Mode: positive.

{"SpectrumId": 1, "PrecMz": 130.0498, "ChargeState": "1+", "ms2": [[61.0338,9],[68.8842,9],[73.0848,18],[86.0606,41,"C4H8NO+ (loss of CO2)"],[86.0972,23],[90.0555,100],[107.0537,12],[115.0946,73]]}
Annotation: Composition C5H8NO3+; not identified further. May be an in-source fragment. Retention 8.9 min. Collision energy 35.

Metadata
Source: Mus musculus
MS platform: Thermo Q Exactive Orbitrap
Study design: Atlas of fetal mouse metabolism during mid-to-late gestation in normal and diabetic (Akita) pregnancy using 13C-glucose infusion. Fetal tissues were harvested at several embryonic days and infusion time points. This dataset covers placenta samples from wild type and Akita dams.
Material: placenta
Genotype: wild type
Method: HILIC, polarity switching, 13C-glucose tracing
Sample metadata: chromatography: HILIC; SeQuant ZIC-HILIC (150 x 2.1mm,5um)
Dataset: Atlas of fetal metabolism during mid-to-late gestation and diabetic pregnancy. Dynamic Labelling experiment.
